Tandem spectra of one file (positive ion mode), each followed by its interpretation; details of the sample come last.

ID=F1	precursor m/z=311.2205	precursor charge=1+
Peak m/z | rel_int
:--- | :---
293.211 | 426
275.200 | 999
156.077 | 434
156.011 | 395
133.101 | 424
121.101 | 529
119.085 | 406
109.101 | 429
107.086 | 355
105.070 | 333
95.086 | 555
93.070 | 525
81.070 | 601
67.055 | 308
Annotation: The ion is best explained as C18H31O4+. Observed at 3.3 min.

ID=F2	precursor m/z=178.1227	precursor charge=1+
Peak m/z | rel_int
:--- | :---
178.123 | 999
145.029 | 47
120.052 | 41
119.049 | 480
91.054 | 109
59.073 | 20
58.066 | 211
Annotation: Fragment formulas: 119.049 C8H7O+, 91.054 C7H7+, 58.066 C3H8N+. Ion formula C11H16NO+; adduct and structure open. Estimated probability 1.00. Observed at 3.5 min.
Possible structures for C11H16NO [M]+ (probability): 0.34 (3-formylphenyl)methyl-trimethylazanium, C[N+](C)(C)Cc1cccc(C=O)c1; 0.27 (2-formylphenyl)methyl-trimethylazanium, C[N+](C)(C)Cc1ccccc1C=O; 0.16 trimethyl(phenacyl)azanium, C[N+](C)(C)CC(=O)c1ccccc1; 0.04 (4-formylphenyl)methyl-trimethylazanium, C[N+](C)(C)Cc1ccc(C=O)cc1; 0.19 not listed

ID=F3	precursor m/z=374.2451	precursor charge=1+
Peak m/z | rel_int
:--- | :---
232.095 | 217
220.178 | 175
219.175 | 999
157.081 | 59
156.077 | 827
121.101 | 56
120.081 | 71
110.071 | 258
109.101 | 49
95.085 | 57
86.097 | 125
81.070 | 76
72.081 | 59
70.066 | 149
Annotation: Likely formula C21H31N3O3 ([M+H]+, ion C21H32N3O3+). Estimated probability 0.93. Observed at 2.9 min.
Possible structures for C21H31N3O3 [M+H]+ (probability): 0.20 CC(C)(C)c1cc(CNC(Cc2cnc[nH]2)C(=O)O)cc(C(C)(C)C)c1O (in silico); 0.80 not listed

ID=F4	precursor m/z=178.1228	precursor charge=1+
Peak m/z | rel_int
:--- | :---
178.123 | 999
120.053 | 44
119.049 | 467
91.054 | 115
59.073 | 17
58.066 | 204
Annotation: Ion formula C11H16NO+; adduct and structure open. Estimated probability 1.00. Observed at 3.1 min.
Possible structures for C11H16NO [M]+ (probability): 0.34 (3-formylphenyl)methyl-trimethylazanium, C[N+](C)(C)Cc1cccc(C=O)c1; 0.27 (2-formylphenyl)methyl-trimethylazanium, C[N+](C)(C)Cc1ccccc1C=O; 0.16 trimethyl(phenacyl)azanium, C[N+](C)(C)CC(=O)c1ccccc1; 0.04 (4-formylphenyl)methyl-trimethylazanium, C[N+](C)(C)Cc1ccc(C=O)cc1; 0.19 not listed

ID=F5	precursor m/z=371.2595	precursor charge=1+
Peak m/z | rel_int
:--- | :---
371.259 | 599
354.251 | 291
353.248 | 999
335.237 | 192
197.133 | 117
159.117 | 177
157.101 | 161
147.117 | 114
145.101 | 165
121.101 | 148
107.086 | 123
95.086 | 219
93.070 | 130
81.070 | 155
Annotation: Ion formula C24H35O3+; adduct and structure open. Estimated probability 1.00. Observed at 3.3 min.

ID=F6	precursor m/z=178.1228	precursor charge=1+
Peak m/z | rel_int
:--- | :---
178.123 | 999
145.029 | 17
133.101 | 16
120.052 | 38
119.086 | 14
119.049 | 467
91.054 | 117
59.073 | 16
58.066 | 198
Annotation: Ion formula C11H16NO+; adduct and structure open. Estimated probability 1.00. Observed at 2.9 min.
Possible structures for C11H16NO [M]+ (probability): 0.34 (3-formylphenyl)methyl-trimethylazanium, C[N+](C)(C)Cc1cccc(C=O)c1; 0.27 (2-formylphenyl)methyl-trimethylazanium, C[N+](C)(C)Cc1ccccc1C=O; 0.16 trimethyl(phenacyl)azanium, C[N+](C)(C)CC(=O)c1ccccc1; 0.04 (4-formylphenyl)methyl-trimethylazanium, C[N+](C)(C)Cc1ccc(C=O)cc1; 0.19 not listed

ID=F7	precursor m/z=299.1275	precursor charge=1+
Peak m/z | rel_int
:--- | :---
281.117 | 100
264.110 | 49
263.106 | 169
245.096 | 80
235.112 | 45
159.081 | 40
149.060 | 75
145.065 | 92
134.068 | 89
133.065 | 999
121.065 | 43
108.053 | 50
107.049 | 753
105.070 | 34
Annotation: Putatively Enterolactone (C18H18O4, [M+H]+): O=C1OCC(Cc2cccc(O)c2)C1Cc1cccc(O)c1. Observed at 3.1 min.

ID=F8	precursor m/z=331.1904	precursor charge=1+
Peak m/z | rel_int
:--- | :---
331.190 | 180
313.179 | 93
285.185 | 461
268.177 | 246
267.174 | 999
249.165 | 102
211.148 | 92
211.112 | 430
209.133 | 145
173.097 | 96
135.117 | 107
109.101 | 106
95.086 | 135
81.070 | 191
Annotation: Likely formula C20H26O4 ([M+H]+, ion C20H27O4+). Estimated probability 0.84. Observed at 3.4 min.
Possible structures for C20H26O4 [M+H]+ (probability): 0.17 15-Hydroxy-7-oxodehydroabietic acid, CC(C)(O)c1ccc2c(c1)C(=O)CC1C(C)(C(=O)O)CCCC21C; 0.09 C=C1C(=O)C23CCC4C(C)(C(=O)O)CCCC4(C)C2=CCC1(O)C3; 0.07 C=C(CO)c1ccc2c(c1)C(O)CC1C(C)(C(=O)O)CCCC21C; 0.04 C=C1C(=O)C23CC1CC=C2C1(C)CCCC(C)(C(=O)O)C1C(O)C3; 0.63 not listed

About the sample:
Organism or sample type: Mus musculus
Instrument: Q Exactive
Study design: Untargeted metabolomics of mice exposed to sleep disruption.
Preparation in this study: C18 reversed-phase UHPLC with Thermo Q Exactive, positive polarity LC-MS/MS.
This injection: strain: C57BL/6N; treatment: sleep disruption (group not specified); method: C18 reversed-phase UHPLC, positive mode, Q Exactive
Study: ONR MouseStudy
MassIVE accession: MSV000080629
